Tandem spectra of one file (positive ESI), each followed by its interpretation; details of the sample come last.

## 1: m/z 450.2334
79.0542 ... 2 | 81.0336 ... 3 | 83.0492 ... 2 | 91.0543 ... 12 <C7H7+> | 105.0700 ... 2 | 117.0699 ... 6 <C9H9+> | 119.0856 ... 10 <C9H11+> | 133.1012 ... 27 <C10H13+> | 143.0856 ... 4 <C11H11+> | 149.0961 ... 6 <C10H13O+> | 151.1118 ... 4 <C10H15O+> | 161.0961 ... 32 <C11H13O+> | 179.1067 ... 28 <C11H15O2+> | 253.1434 ... 100 <C14H21O4+ loss of C6H15NO6>
ID: C20H36NO10+; most likely C20H32O10 as [M+NH4]+. No structure assigned. Confidence 0.99. Elutes at 349 s.

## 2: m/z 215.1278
69.0698 ... 2 | 95.0855 ... 2 | 109.1013 ... 100 <C8H13+ loss of C3H6O4> | 119.0856 ... 1 | 127.1118 ... 76 <C8H15O+ loss of C3H4O3> | 130.0438 ... 2 | 133.1008 ... 2 | 137.0964 ... 4 <C9H13O+ loss of C2H6O3> | 145.0431 ... 1 | 155.1068 ... 6 <C9H15O2+ loss of C2H4O2> | 161.0962 ... 9 <C11H13O+ loss of 3 H2O> | 173.1174 ... 10 <C9H17O3+ loss of C2H2O> | 179.1068 ... 5 <C11H15O2+ loss of 2 H2O> | 197.1173 ... 8 <C11H17O3+ loss of H2O>
ID: The ion is C11H19O4+. Confidence 1.00. Elutes at 349 s.

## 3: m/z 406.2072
85.0285 ... 5 <C4H5O2+> | 99.0441 ... 12 <C5H7O2+> | 105.0700 ... 8 <C8H9+> | 107.0856 ... 10 <C8H11+> | 121.1013 ... 8 <C9H13+> | 145.0497 ... 4 <C6H9O4+> | 145.1012 ... 8 <C11H13+> | 149.0963 ... 4 | 163.1118 ... 69 <C11H15O+> | 173.0962 ... 5 <C12H13O+> | 181.1224 ... 34 <C11H17O2+> | 191.1067 ... 100 <C12H15O2+> | 209.1173 ... 22 <C12H17O3+ loss of C6H15NO6> | 227.1278 ... 19 <C12H19O4+ loss of C6H13NO5>
ID: C18H32NO9+; most likely C18H28O9 as [M+NH4]+. No structure assigned. Confidence 0.99. Elutes at 349 s.
Chance of each structure for C18H28O9 [M+NH4]+: 6% 12:4+3O fatty acyl hexoside, O=C(O)CC1CCC(=O)C1CC=CCCOC1OC(CO)C(O)C(O)C1O; 5% CC=CC(CC1C(=O)CCC1CC(=O)O)OC1OC(CO)C(O)C(O)C1O; 89% not listed

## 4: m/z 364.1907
107.0490 ... 15 <C7H7O+> | 109.1019 ... 1 | 119.0495 ... 3 | 127.1321 ... 1 | 129.9817 ... 1 | 130.0814 ... 1 | 135.1166 ... 7 <C10H15+> | 153.1279 ... 9 <C10H17O+> | 205.7684 ... 1 | 213.0911 ... 100 <C14H13O2+ loss of C9H13NO> | 225.0910 ... 38 <C15H13O2+ loss of C8H13NO> | 319.1327 ... 15 <C21H19O3+ loss of C2H7N> | 364.1910 ... 8 <precursor>
ID: The ion is C23H26NO3+. Class: Benzene and substituted derivatives. Confidence 0.97. Elutes at 353 s.

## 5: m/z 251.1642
59.0494 ... 2 | 69.0699 ... 1 | 83.0492 ... 3 | 93.0700 ... 3 | 111.0442 ... 11 <C6H7O2+ loss of C9H16O> | 111.1169 ... 1 | 121.1013 ... 15 <C9H13+ loss of C6H10O3> | 139.1120 ... 2 | 149.0962 ... 11 <C10H13O+ loss of C5H10O2> | 167.1068 ... 100 <C10H15O2+ loss of C5H8O> | 218.1204 ... 1 | 219.1244 ... 12 | 251.1649 ... 2 <precursor>
ID: The ion is C15H23O3+. Confidence 1.00. Elutes at 354 s.

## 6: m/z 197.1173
71.0129 ... 30 <C3H3O2+ loss of C8H14O> | 83.0856 ... 6 <C6H11+ loss of C5H6O3> | 85.1012 ... 5 <C6H13+ loss of C5H4O3> | 97.0650 ... 2 | 107.0857 ... 11 <C8H11+ loss of C3H6O3> | 109.1013 ... 24 <C8H13+ loss of C3H4O3> | 111.0805 ... 4 | 125.0962 ... 17 <C8H13O+ loss of C3H4O2> | 127.1119 ... 4 <C8H15O+ loss of C3H2O2> | 139.0754 ... 5 <C8H11O2+ loss of C3H6O> | 153.0910 ... 2 | 155.1068 ... 100 <C9H15O2+ loss of C2H2O> | 179.1070 ... 2 | 197.1173 ... 46 <precursor>
ID: The ion is C11H17O3+. Confidence 1.00. Elutes at 356 s.

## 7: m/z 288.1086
55.0545 ... 7 <C4H7+> | 71.9903 ... 8 <C2H2NS+> | 79.0542 ... 1 | 81.0699 ... 27 <C6H9+> | 83.0856 ... 2 | 103.0577 ... 12 <C5H11S+ loss of C8H11NO2S> | 109.0649 ... 9 <C7H9O+ loss of C6H13NOS2> | 114.0373 ... 100 <C5H8NS+ loss of C8H14O2S> | 127.0755 ... 2
ID: Tentative composition C13H22NO2S2+. Confidence 0.66. Elutes at 357 s.

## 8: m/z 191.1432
59.0494 ... 30 <C3H7O+ loss of C10H12> | 71.0493 ... 32 <C4H7O+ loss of C9H12> | 85.0647 ... 15 <C5H9O+ loss of C8H10> | 107.0856 ... 43 <C8H11+ loss of C5H8O> | 109.1013 ... 36 <C8H13+ loss of C5H6O> | 121.1013 ... 51 <C9H13+ loss of C4H6O> | 123.0805 ... 34 <C8H11O+ loss of C5H8> | 131.0856 ... 22 <C10H11+ loss of C3H8O> | 133.1012 ... 53 <C10H13+ loss of C3H6O> | 135.0804 ... 27 <C9H11O+ loss of C4H8> | 147.1169 ... 20 <C11H15+ loss of C2H4O> | 167.9767 ... 15 | 173.1325 ... 53 <C13H17+ loss of H2O> | 191.1431 ... 100 <precursor>
ID: The ion is C13H19O+. May be an in-source fragment. Confidence 1.00. Elutes at 358 s.

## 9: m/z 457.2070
95.0856 ... 15 <C7H11+> | 107.0856 ... 15 <C8H11+> | 109.1013 ... 15 <C8H13+> | 121.1013 ... 14 <C9H13+> | 125.0962 ... 11 <C8H13O+> | 133.1013 ... 42 <C10H13+> | 135.0805 ... 14 <C9H11O+> | 137.0962 ... 22 <C9H13O+> | 149.1326 ... 16 <C11H17+> | 151.1118 ... 47 <C10H15O+> | 163.1482 ... 19 <C12H19+> | 173.1325 ... 21 <C13H17+> | 191.1431 ... 100 <C13H19O+> | 209.1537 ... 33 <C13H21O2+>
ID: The ion is C22H33O10+. Confidence 0.95. Elutes at 358 s.

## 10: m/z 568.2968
69.0701 ... 23 <C5H9+> | 81.0700 ... 26 <C6H9+> | 129.0549 ... 21 <C6H9O3+> | 137.0963 ... 20 <C9H13O+> | 143.0705 ... 28 <C7H11O3+> | 149.0962 ... 18 <C10H13O+> | 201.1122 ... 27 <C10H17O4+> | 211.0966 ... 23 <C11H15O4+> | 241.1437 ... 19 <C13H21O4+> | 245.1536 ... 47 <C16H21O2+> | 263.1646 ... 20 <C16H23O3+> | 285.1337 ... 18 <C14H21O6+> | 337.2012 ... 33 | 371.2066 ... 100 <C19H31O7+ loss of C6H15NO6>
ID: C25H46NO13+; most likely C25H42O13 as [M+NH4]+. No structure assigned. Confidence 0.98. Elutes at 359 s.

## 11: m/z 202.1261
58.0654 ... 1 | 65.0057 ... 7 | 67.0543 ... 1 | 72.0808 ... 1 | 79.0542 ... 4 <C6H7+ loss of C4H13NOS> | 81.0699 ... 3 <C6H9+ loss of C4H11NOS> | 82.0651 ... 5 <C5H8N+ from *CCCCC#N> | 93.0699 ... 14 <C7H9+ loss of C3H11NOS> | 95.0855 ... 3 <C7H11+ loss of C3H9NOS> | 96.0808 ... 5 <C6H10N+ from *CCCCCC#N> | 97.1012 ... 1 | 121.1012 ... 8 <C9H13+ loss of CH7NOS> | 138.1278 ... 41 <C9H16N+ from *CCCCCCCCC#N> | 202.1259 ... 100 <precursor>
ID: C10H19NOS, seen as [M+H]+. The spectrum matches 9-methanesulfinylnonanenitrile, CS(=O)CCCCCCCCC#N (MSI level 2). Elutes at 359 s.

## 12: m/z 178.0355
55.0546 ... 6 <C4H7+ loss of C2H5NOS2> | 71.9903 ... 8 <C2H2NS+ loss of C4H10OS> | 88.0216 ... 20 | 114.0373 ... 100 <C5H8NS+ from *CCCCN=C=S> | 118.0682 ... 1 <C5H12NS+ loss of COS> | 119.0527 ... 14 <C5H11OS+ from *CCCCS(C)=O> | 178.0356 ... 9 <precursor>
ID: Putatively sulforaphane (C6H11NOS2, [M+H]+): CS(=O)CCCCN=C=S. Elutes at 361 s.

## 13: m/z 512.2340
69.0336 ... 13 <C4H5O+> | 69.0699 ... 10 <C5H9+> | 81.0336 ... 12 <C5H5O+> | 85.0283 ... 12 <C4H5O2+> | 97.0287 ... 16 <C5H5O2+> | 99.0442 ... 8 <C5H7O2+> | 105.0183 ... 10 <C3H5O4+> | 109.0285 ... 48 <C6H5O2+> | 127.0390 ... 100 <C6H7O3+> | 143.1429 ... 9 <C9H19O+> | 159.0291 ... 8 <C6H7O5+> | 213.0394 ... 19 <C9H9O6+> | 231.0501 ... 25 <C9H11O7+> | 317.0508 ... 11
ID: C21H38NO13+; most likely C21H34O13 as [M+NH4]+. No structure assigned. Confidence 0.98. Elutes at 361 s.

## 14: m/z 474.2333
69.0336 ... 2 | 97.0285 ... 3 | 107.0856 ... 6 <C8H11+> | 109.0285 ... 3 | 121.1013 ... 3 | 127.0391 ... 12 <C6H7O3+> | 133.1013 ... 100 <C10H13+> | 135.0805 ... 4 <C9H11O+> | 137.0962 ... 47 <C9H13O+> | 149.1325 ... 8 <C11H17+> | 163.1480 ... 4 | 173.1326 ... 7 <C13H17+> | 191.1431 ... 66 <C13H19O+> | 209.1536 ... 2
ID: C22H36NO10+; most likely C22H32O10 as [M+NH4]+. No structure assigned. Class: Fatty Acyls. Confidence 0.99. Elutes at 361 s.
Chance of each structure for C22H32O10 [M+NH4]+: 18% CC1=CC(=O)CC(C)(C)C1C=CC(C)OC1OC(COC(=O)CC(=O)O)C(O)C(O)C1O (in silico); 82% not listed

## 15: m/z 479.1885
113.0000 ... 4 | 127.0004 ... 2 | 169.0263 ... 3 | 213.1250 ... 4 | 231.1349 ... 12 <C13H20NaO2+> | 245.0630 ... 3 | 257.1899 ... 3 | 271.0429 ... 9 <C9H12NaO8+> | 289.0539 ... 11 <C9H14NaO9+ loss of C13H18O> | 375.1773 ... 24 <C19H28NaO6+ loss of C3H4O4> | 393.1896 ... 20 <C19H30NaO7+ loss of C3H2O3> | 435.1383 ... 4 | 435.1989 ... 100 <C21H32NaO8+ loss of CO2> | 479.1888 ... 80 <precursor>
ID: C22H32NaO10+; most likely C22H32O10 as [M+Na]+. No structure assigned. Confidence 0.95. Elutes at 363 s.
Chance of each structure for C22H32O10 [M+Na]+: 16% CC1=CC(=O)CC(C)(C)C1C=CC(C)OC1OC(COC(=O)CC(=O)O)C(O)C(O)C1O (in silico); 84% not listed

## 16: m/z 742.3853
81.0700 ... 27 <C6H9+> | 123.0805 ... 12 <C8H11O+> | 125.0962 ... 17 <C8H13O+> | 163.1119 ... 16 <C11H15O+> | 165.0912 ... 9 <C10H13O2+> | 181.1224 ... 9 <C11H17O2+> | 189.1123 ... 42 <C9H17O4+> | 191.1068 ... 11 <C12H15O2+> | 193.1225 ... 8 <C12H17O2+> | 227.1279 ... 21 <C12H19O4+> | 273.1850 ... 51 <C18H25O2+> | 291.1956 ... 100 <C18H27O3+> | 365.2325 ... 44 <C21H33O5+> | 383.2430 ... 62 <C21H35O6+>
ID: C33H60NO17+; most likely C33H56O17 as [M+NH4]+. No structure assigned. Confidence 0.95. Elutes at 363 s.

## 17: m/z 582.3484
81.0701 ... 7 <C6H9+> | 107.0856 ... 9 <C8H11+> | 109.1014 ... 11 <C8H13+> | 133.1012 ... 6 <C10H13+> | 159.1171 ... 8 <C12H15+> | 173.1175 ... 24 <C9H17O3+> | 177.1276 ... 9 <C12H17O+> | 195.1377 ... 7 <C12H19O2+> | 229.1434 ... 100 <C12H21O4+> | 257.1902 ... 8 <C18H25O+> | 269.1747 ... 29 <C15H25O4+> | 275.2007 ... 28 <C18H27O2+> | 349.2370 ... 20 | 367.2480 ... 16
ID: C27H52NO12+; most likely C27H48O12 as [M+NH4]+. No structure assigned. Confidence 0.93. Elutes at 364 s.

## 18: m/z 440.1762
69.0336 ... 13 <C4H5O+> | 81.0336 ... 13 <C5H5O+> | 85.0285 ... 10 <C4H5O2+> | 87.0077 ... 8 <C3H3O3+> | 97.0285 ... 16 <C5H5O2+> | 99.0443 ... 6 <C5H7O2+> | 105.0183 ... 15 <C3H5O4+> | 109.0285 ... 46 <C6H5O2+> | 127.0390 ... 100 <C6H7O3+> | 159.0284 ... 7 <C6H7O5+> | 213.0395 ... 13 <C9H9O6+> | 231.0502 ... 13 <C9H11O7+> | 299.0409 ... 6 | 317.0502 ... 7
ID: C17H30NO12+; most likely C17H26O12 as [M+NH4]+. No structure assigned. Confidence 0.99. Elutes at 364 s.

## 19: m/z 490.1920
85.0285 ... 44 <C4H5O2+> | 97.0285 ... 38 <C5H5O2+> | 99.0441 ... 60 <C5H7O2+> | 105.0184 ... 25 <C3H5O4+> | 109.0284 ... 44 <C6H5O2+> | 127.0390 ... 100 <C6H7O3+> | 133.1013 ... 41 <C10H13+> | 145.0496 ... 23 <C6H9O4+> | 161.0962 ... 80 <C11H13O+> | 163.1118 ... 20 <C11H15O+> | 179.1068 ... 53 <C11H15O2+> | 189.0912 ... 34 <C12H13O2+> | 207.1380 ... 29 <C13H19O2+> | 225.1120 ... 26 <C12H17O4+>
ID: The ion is C21H32NO12+. Confidence 0.99. Elutes at 364 s.

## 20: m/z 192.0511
65.0057 ... 1 | 67.0543 ... 1 | 69.0699 ... 57 <C5H9+ loss of C2H5NOS2> | 71.9902 ... 2 | 84.0808 ... 2 | 119.0526 ... 2 | 128.0528 ... 100 <C6H10NS+ loss of CH4OS> | 133.0681 ... 23 <C6H13OS+ loss of CHNS> | 192.0511 ... 22 <precursor>
ID: The ion is C7H14NOS2+. Confidence 1.00. Elutes at 365 s.

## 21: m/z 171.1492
69.0699 ... 4 <C5H9+ loss of C4H10N2O> | 72.0445 ... 7 <C3H6NO+ loss of C6H13N> | 83.0856 ... 9 <C6H11+ loss of C3H8N2O> | 88.9526 ... 8 | 89.0710 ... 25 <C3H9N2O+ loss of C6H10> | 93.0698 ... 3 <C7H9+ loss of C2H10N2O> | 100.1122 ... 11 <C6H14N+ loss of C3H5NO> | 107.0857 ... 3 <C8H11+ loss of CH8N2O> | 111.0442 ... 3 | 125.0960 ... 5 <C8H13O+ loss of CH6N2> | 135.1169 ... 4 | 153.0911 ... 4 | 153.1275 ... 4 | 171.1493 ... 100 <precursor>
ID: C9H19N2O+; most likely C9H18N2O as [M+H]+. No structure assigned. Confidence 0.93. Elutes at 366 s.

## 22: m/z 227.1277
83.0855 ... 13 <C6H11+ loss of C6H8O4> | 91.0542 ... 10 <C7H7+ loss of C5H12O4> | 95.0491 ... 18 <C6H7O+ loss of C6H12O3> | 107.0856 ... 29 <C8H11+ loss of C4H8O4> | 109.0648 ... 15 <C7H9O+ loss of C5H10O3> | 109.1012 ... 10 <C8H13+ loss of C4H6O4> | 111.0805 ... 89 <C7H11O+ loss of C5H8O3> | 125.0960 ... 10 <C8H13O+ loss of C4H6O3> | 135.0803 ... 13 <C9H11O+ loss of C3H8O3> | 149.0960 ... 10 <C10H13O+ loss of C2H6O3> | 153.0910 ... 67 <C9H13O2+ loss of C3H6O2> | 169.0860 ... 100 <C9H13O3+ loss of C3H6O> | 185.1172 ... 24 <C10H17O3+ loss of C2H2O> | 195.1016 ... 69 <C11H15O3+ loss of CH4O>
ID: The ion is C12H19O4+. Confidence 1.00. Elutes at 368 s.

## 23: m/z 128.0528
67.0543 ... 2 | 69.0700 ... 59 <C5H9+ loss of CHNS> | 71.9902 ... 7 <C2H2NS+ loss of C4H8> | 82.0650 ... 5 <C5H8N+ loss of CH2S> | 83.0855 ... 3 | 84.0149 ... 8 | 84.0808 ... 1 | 85.0069 ... 2 | 86.0600 ... 1 | 87.0442 ... 1 | 90.0814 ... 1 | 93.0201 ... 5 | 110.1045 ... 2 | 128.0529 ... 100 <precursor>
ID: The ion is C6H10NS+. May be an in-source fragment. Confidence 0.99. Elutes at 370 s.

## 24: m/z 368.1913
69.0336 ... 15 <C4H5O+> | 81.0336 ... 8 <C5H5O+> | 85.0284 ... 99 <C4H5O2+> | 87.0077 ... 22 <C3H3O3+> | 97.0285 ... 29 <C5H5O2+> | 99.0441 ... 12 <C5H7O2+> | 105.0183 ... 89 <C3H5O4+> | 109.0285 ... 27 <C6H5O2+> | 127.0390 ... 100 <C6H7O3+> | 145.0496 ... 43 <C6H9O4+> | 147.0289 ... 5 <C5H7O5+> | 159.0288 ... 19 <C6H7O5+> | 189.0395 ... 5 <C7H9O6+ loss of C8H21NO3> | 231.0500 ... 17
ID: C15H30NO9+; most likely C15H26O9 as [M+NH4]+. No structure assigned. Confidence 1.00. Elutes at 370 s.
Chance of each structure for C15H26O9 [M+NH4]+: 18% CCCCCCOC1OC(COC(=O)CC(=O)O)C(O)C(O)C1O (in silico); 82% not listed

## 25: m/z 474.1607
69.0336 ... 11 <C4H5O+> | 81.0336 ... 13 <C5H5O+> | 85.0285 ... 8 <C4H5O2+> | 87.0077 ... 5 <C3H3O3+> | 97.0285 ... 15 <C5H5O2+> | 99.0441 ... 6 <C5H7O2+> | 105.0184 ... 14 <C3H5O4+> | 109.0285 ... 46 <C6H5O2+> | 127.0390 ... 100 <C6H7O3+> | 159.0288 ... 7 <C6H7O5+> | 213.0394 ... 14 <C9H9O6+> | 231.0500 ... 12 <C9H11O7+> | 299.0400 ... 5 <C12H11O9+ loss of C8H17NO3> | 317.0507 ... 5 <C12H13O10+ loss of C8H15NO2>
ID: C20H28NO12+; most likely C20H24O12 as [M+NH4]+. No structure assigned. Confidence 0.99. Elutes at 372 s.

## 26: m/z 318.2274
69.0700 ... 40 <C5H9+> | 81.0700 ... 67 <C6H9+> | 95.0856 ... 25 <C7H11+> | 107.0856 ... 48 <C8H11+> | 121.1013 ... 67 <C9H13+ loss of C7H19NO5> | 127.0754 ... 100 <C7H11O2+ loss of C9H21NO3> | 139.1120 ... 40 <C9H15O+ loss of C7H17NO4> | 143.0703 ... 56 <C7H11O3+ loss of C9H21NO2> | 145.0860 ... 75 <C7H13O3+ loss of C9H19NO2> | 145.1010 ... 25 <C11H13+ loss of C5H19NO5> | 149.0960 ... 44 <C10H13O+ loss of C6H19NO4> | 167.1067 ... 78 <C10H15O2+ loss of C6H17NO3> | 229.1591 ... 27 <C16H21O+ loss of H11NO4> | 247.1693 ... 58 <C16H23O2+ loss of H9NO3>
ID: C16H32NO5+; most likely C16H28O5 as [M+NH4]+. No structure assigned. Confidence 0.99. Elutes at 373 s.

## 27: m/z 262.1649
107.0856 ... 5 <C8H11+ loss of C4H13NO5> | 109.1012 ... 4 <C8H13+ loss of C4H11NO5> | 111.0805 ... 22 <C7H11O+ loss of C5H13NO4> | 149.0963 ... 3 | 153.0911 ... 13 <C9H13O2+ loss of C3H11NO3> | 163.1119 ... 5 <C11H15O+ loss of CH9NO4> | 167.1066 ... 4 <C10H15O2+ loss of C2H9NO3> | 169.0860 ... 99 <C9H13O3+ loss of C3H11NO2> | 181.1223 ... 9 <C11H17O2+ loss of CH7NO3> | 185.1173 ... 40 <C10H17O3+ loss of C2H7NO2> | 191.1067 ... 12 <C12H15O2+ loss of H9NO3> | 195.1018 ... 100 <C11H15O3+ loss of CH9NO2> | 209.1174 ... 10 <C12H17O3+ loss of 2 H2O + NH3> | 227.1279 ... 67 <C12H19O4+ loss of H2O + NH3>
ID: The ion is C12H24NO5+. Confidence 1.00. Elutes at 374 s.

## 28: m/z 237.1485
69.0699 ... 12 <C5H9+ loss of C9H12O3> | 81.0700 ... 36 <C6H9+ loss of C8H12O3> | 95.0493 ... 41 <C6H7O+ loss of C8H14O2> | 95.0856 ... 20 <C7H11+ loss of C7H10O3> | 97.0649 ... 49 <C6H9O+ loss of C8H12O2> | 105.0701 ... 13 <C8H9+ loss of C6H12O3> | 107.0856 ... 13 <C8H11+ loss of C6H10O3> | 121.1013 ... 13 <C9H13+ loss of C5H8O3> | 123.0806 ... 43 <C8H11O+ loss of C6H10O2> | 146.0601 ... 11 | 147.1168 ... 25 <C11H15+ loss of C3H6O3> | 172.9428 ... 15 | 190.9536 ... 11 | 193.1225 ... 100 <C12H17O2+ loss of C2H4O>
ID: The ion is C14H21O3+. Confidence 1.00. Elutes at 375 s.

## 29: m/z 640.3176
67.0544 ... 3 | 79.0543 ... 5 <C6H7+> | 85.0285 ... 2 | 91.0390 ... 3 | 91.0543 ... 2 | 93.0700 ... 7 <C7H9+> | 105.0700 ... 3 | 107.0857 ... 2 | 147.1169 ... 9 <C11H15+> | 161.1325 ... 4 | 171.1169 ... 11 <C13H15+> | 189.1275 ... 6 <C13H17O+> | 207.1381 ... 13 <C13H19O2+> | 281.1748 ... 100 <C16H25O4+>
ID: C28H50NO15+; most likely C28H46O15 as [M+NH4]+. No structure assigned. Confidence 0.98. Elutes at 375 s.

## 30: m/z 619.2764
140.0707 ... 16 <C7H10NO2+> | 148.0758 ... 14 <C9H10NO+> | 164.0706 ... 24 <C9H10NO2+> | 287.1392 ... 13 <C16H19N2O3+> | 297.1234 ... 21 <C17H17N2O3+> | 311.1391 ... 100 <C18H19N2O3+> | 312.1469 ... 26 <C18H20N2O3+•> | 313.1542 ... 34 <C18H21N2O3+> | 337.1184 ... 53 <C19H17N2O4+> | 338.1261 ... 23 <C19H18N2O4+•> | 339.1341 ... 62 <C19H19N2O4+> | 452.2184 ... 67 <C25H30N3O5+ loss of C8H9NO3> | 460.1868 ... 33 <C26H26N3O5+ loss of C7H13NO3> | 478.1977 ... 12 <C26H28N3O6+ loss of C7H11NO2>
ID: C33H39N4O8+; most likely C33H38N4O8 as [M+H]+. No structure assigned. Confidence 0.98. Elutes at 375 s.
Chance of each structure for C33H38N4O8 [M+H]+: 17% C=CC1=C(C)C(Cc2[nH]c(C3c4[nH]c(CC5NC(=O)C(C)=C5CCO)c(C)c4C(=O)C3C(=O)O)c(CCC(=O)O)c2C)NC1=O (in silico); 83% not listed

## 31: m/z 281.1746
67.0544 ... 54 <C5H7+> | 79.0543 ... 100 <C6H7+> | 81.0700 ... 54 <C6H9+> | 83.0492 ... 30 <C5H7O+ loss of C11H18O3> | 91.0543 ... 52 <C7H7+ loss of C9H18O4> | 93.0700 ... 94 <C7H9+ loss of C9H16O4> | 95.0492 ... 27 <C6H7O+ loss of C10H18O3> | 95.0856 ... 46 <C7H11+ loss of C9H14O4> | 105.0700 ... 50 <C8H9+ loss of C8H16O4> | 107.0856 ... 40 <C8H11+ loss of C8H14O4> | 119.0856 ... 40 <C9H11+ loss of C7H14O4> | 147.1169 ... 66 <C11H15+ loss of C5H10O4> | 161.1326 ... 28 <C12H17+ loss of C4H8O4> | 171.1169 ... 47 <C13H15+ loss of C3H10O4>
ID: The ion is C16H25O4+. Confidence 1.00. Elutes at 376 s.

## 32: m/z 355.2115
69.0700 ... 64 <C5H9+> | 81.0700 ... 72 <C6H9+> | 95.0856 ... 37 <C7H11+> | 97.0649 ... 33 <C6H9O+> | 107.0856 ... 52 <C8H11+> | 113.0598 ... 34 <C6H9O2+> | 119.0856 ... 45 <C9H11+> | 123.0806 ... 57 <C8H11O+> | 137.0963 ... 47 <C9H13O+> | 143.0703 ... 91 <C7H11O3+> | 153.0911 ... 100 <C9H13O2+> | 165.0911 ... 53 <C10H13O2+ loss of C9H18O4> | 217.1590 ... 37 <C15H21O+ loss of C4H10O5> | 263.1644 ... 34 <C16H23O3+ loss of C3H8O3>
ID: The ion is C19H31O6+. Confidence 0.97. Elutes at 376 s.

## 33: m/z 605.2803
79.0543 ... 28 <C6H7+> | 81.0336 ... 22 <C5H5O+> | 85.0284 ... 28 <C4H5O2+> | 91.0390 ... 22 <C3H7O3+> | 93.0700 ... 39 <C7H9+> | 97.0284 ... 25 <C5H5O2+> | 105.0699 ... 20 <C8H9+> | 127.0392 ... 23 <C6H7O3+> | 147.1169 ... 39 <C11H15+> | 161.1325 ... 23 <C12H17+> | 171.1169 ... 44 <C13H15+> | 189.1277 ... 22 <C13H17O+> | 207.1380 ... 43 <C13H19O2+> | 281.1749 ... 100 <C16H25O4+>
ID: The ion is C28H45O14+. Confidence 0.94. Elutes at 377 s.

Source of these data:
Sample origin: Arabidopsis thaliana
Instrument: Q Exactive
Genotype: tt4-2 mutant
Data set: Expression of kava SPS1, SPS2, and CHS in Arabidopsis thaliana
Keywords: kava, Piper methysticum
